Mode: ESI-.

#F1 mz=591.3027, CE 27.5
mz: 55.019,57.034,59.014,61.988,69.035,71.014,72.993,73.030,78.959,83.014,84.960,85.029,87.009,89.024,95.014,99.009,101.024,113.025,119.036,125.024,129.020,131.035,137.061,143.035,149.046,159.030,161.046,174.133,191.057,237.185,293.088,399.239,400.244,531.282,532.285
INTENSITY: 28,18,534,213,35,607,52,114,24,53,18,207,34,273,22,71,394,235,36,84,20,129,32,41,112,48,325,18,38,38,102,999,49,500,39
ann: -,-,C2H3O2-,-,-,C3H3O2-,C2HO3-,C3H5O2-,-,C4H3O2-,-,C4H5O2-,-,C3H5O3-,-,C4H3O3-,C4H5O3-,C5H5O3-,-,C6H5O3-,-,C5H7O4-,-,C6H7O4-,C5H9O5-,C6H7O5-,C6H9O5-,-,-,-,C11H17O9-,C21H35O7-,-,C26H43O11- (loss of C2H4O2),-
Identity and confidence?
Tentative composition C28H47O13-.

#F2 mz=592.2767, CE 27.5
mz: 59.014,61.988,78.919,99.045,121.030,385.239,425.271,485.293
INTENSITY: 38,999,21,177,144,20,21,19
ann: -,-,-,C5H7O2-,C7H5O2-,-,-,-
What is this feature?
The ion is best explained as C30H42NO11-.

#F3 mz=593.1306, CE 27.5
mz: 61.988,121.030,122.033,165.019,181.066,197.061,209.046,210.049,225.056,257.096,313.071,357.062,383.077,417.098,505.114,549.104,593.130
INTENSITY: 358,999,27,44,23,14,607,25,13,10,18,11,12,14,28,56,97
ann: -,C7H5O2-,-,C8H5O4-,-,-,C10H9O5-,-,-,-,-,-,-,-,-,C28H21O12- (loss of C2H4O),C30H25O13- (precursor)
What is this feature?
The ion is C30H25O13-.

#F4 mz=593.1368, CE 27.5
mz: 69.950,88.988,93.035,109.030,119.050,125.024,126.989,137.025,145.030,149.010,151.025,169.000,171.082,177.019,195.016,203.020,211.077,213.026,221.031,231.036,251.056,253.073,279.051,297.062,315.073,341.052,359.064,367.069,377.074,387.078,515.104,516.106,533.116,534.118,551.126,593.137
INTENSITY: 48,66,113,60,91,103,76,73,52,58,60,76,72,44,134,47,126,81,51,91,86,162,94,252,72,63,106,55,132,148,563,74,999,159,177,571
ann: -,C2HO4-,C6H5O-,C6H5O2-,C8H7O-,C6H5O3-,CH3O7-,C7H5O3-,C9H5O2-,C4H5O6-,C4H7O6-,C3H5O8-,C12H11O-,-,C5H7O8-,C7H7O7-,C14H11O2-,C5H9O9-,C7H9O8-,C5H11O10-,C12H11O6-,C12H13O6-,C13H11O7-,C13H13O8-,C13H15O9-,C14H13O10-,-,C16H15O10-,C14H17O12-,C12H19O14-,C21H23O15- (loss of C2H6O3),-,C21H25O16- (loss of C2H4O2),-,C21H27O17- (loss of C2H2O),C23H29O18- (precursor)
Annotation?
Precursor ion composition C23H29O18-; no structure assigned.

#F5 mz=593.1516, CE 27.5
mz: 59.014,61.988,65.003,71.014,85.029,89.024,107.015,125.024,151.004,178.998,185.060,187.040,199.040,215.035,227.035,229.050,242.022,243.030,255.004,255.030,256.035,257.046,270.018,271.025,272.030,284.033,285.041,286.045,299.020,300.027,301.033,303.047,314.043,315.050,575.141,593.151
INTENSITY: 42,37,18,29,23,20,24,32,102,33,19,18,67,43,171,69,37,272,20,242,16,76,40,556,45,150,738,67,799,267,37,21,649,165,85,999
ann: C2H3O2-,-,-,-,-,-,-,C6H5O3-,-,-,-,-,C12H7O3-,C12H7O4-,C13H7O4-,C13H9O4-,-,C13H7O5-,-,-,-,C14H9O5-,-,-,-,C15H8O6-•,C15H9O6-,-,-,-,-,-,C16H10O7-•,-,C27H27O14- (loss of H2O),C27H29O15- (precursor)
What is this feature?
C27H29O15-; most likely C27H30O15 as [M-H]-. No structure assigned. Likely class: Flavonoids.

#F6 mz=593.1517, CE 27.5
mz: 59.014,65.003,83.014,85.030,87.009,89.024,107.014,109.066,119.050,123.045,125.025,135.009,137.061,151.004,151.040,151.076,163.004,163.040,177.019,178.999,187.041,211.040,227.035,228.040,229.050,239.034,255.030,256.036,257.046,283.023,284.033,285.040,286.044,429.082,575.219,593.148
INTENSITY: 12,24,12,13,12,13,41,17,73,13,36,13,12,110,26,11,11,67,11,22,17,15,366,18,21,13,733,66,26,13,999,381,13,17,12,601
ann: -,-,-,-,-,-,-,-,-,-,-,-,-,-,-,-,-,-,-,-,C11H7O3-,C13H7O3-,C13H7O4-,-,C13H9O4-,-,-,-,C14H9O5-,-,C15H8O6-•,C15H9O6-,-,-,-,C27H29O15- (precursor)
Annotation?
[M-H]-, C27H30O15, CC1OC(OCC2OC(Oc3c(-c4ccc(O)cc4)oc4cc(O)cc(O)c4c3=O)C(O)C(O)C2O)C(O)C(O)C1O, kaempferol-3-O-rutinoside [level 2] Ambiguous: Kaempferol-3-O-glucosyl(1-2)rhamnoside (CC1OC(Oc2c(-c3ccc(O)cc3)oc3cc(O)cc(O)c3c2=O)C(OC2OC(CO)C(O)C(O)C2O)C(O)C1O) fits too. Compound class: Phenylpropanoids and polyketides > Flavonoids. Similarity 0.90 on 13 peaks.

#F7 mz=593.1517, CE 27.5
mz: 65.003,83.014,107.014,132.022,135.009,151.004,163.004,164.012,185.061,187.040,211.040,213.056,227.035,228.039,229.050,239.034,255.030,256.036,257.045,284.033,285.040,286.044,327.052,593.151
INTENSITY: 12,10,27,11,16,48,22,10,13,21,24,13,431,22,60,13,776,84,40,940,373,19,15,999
ann: -,-,-,-,-,-,-,-,C12H9O2-,C11H7O3-,C13H7O3-,C13H9O3-,C13H7O4-,-,C13H9O4-,-,-,-,C14H9O5-,C15H8O6-•,C15H9O6-,-,-,C27H29O15- (precursor)
Best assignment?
Neutral formula C27H30O15 ([M-H]-); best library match kaempferol-3-O-rutinoside, SMILES CC1OC(OCC2OC(Oc3c(-c4ccc(O)cc4)oc4cc(O)cc(O)c4c3=O)C(O)C(O)C2O)C(O)C(O)C1O. The spectrum does not separate it from Kaempferol-3-O-glucosyl(1-2)rhamnoside (CC1OC(Oc2c(-c3ccc(O)cc3)oc3cc(O)cc(O)c3c2=O)C(OC2OC(CO)C(O)C(O)C2O)C(O)C1O). (Phenylpropanoids and polyketides > Flavonoids). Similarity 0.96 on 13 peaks.

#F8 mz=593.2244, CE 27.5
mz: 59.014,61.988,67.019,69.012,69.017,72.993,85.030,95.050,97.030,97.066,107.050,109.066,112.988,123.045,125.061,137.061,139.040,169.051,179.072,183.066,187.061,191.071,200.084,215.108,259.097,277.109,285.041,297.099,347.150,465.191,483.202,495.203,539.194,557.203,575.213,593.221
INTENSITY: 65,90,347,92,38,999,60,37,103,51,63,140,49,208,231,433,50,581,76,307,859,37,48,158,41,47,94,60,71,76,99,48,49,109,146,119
ann: C2H3O2-,-,C4H3O-,-,-,C2HO3-,C4H5O2-,-,C5H5O2-,C6H9O-,C7H7O-,C7H9O-,C4HO4-,C7H7O2-,C7H9O2-,C8H9O2-,C7H7O3-,C8H9O4-,C10H11O3-,C9H11O4-,C8H11O5-,-,-,C14H15O2-,C15H15O4-,C15H17O5-,C15H9O6-,C14H17O7-,C19H23O6-,-,C27H31O8-,C28H31O8- (loss of CH6O5),C29H31O10- (loss of 3 H2O),C29H33O11- (loss of 2 H2O),-,C29H37O13- (precursor)
Which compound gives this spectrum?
C29H37O13-; most likely C29H38O13 as [M-H]-. No structure assigned.

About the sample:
Source given for the study: Schisandra chinensis
MS platform: Q Exactive
Study: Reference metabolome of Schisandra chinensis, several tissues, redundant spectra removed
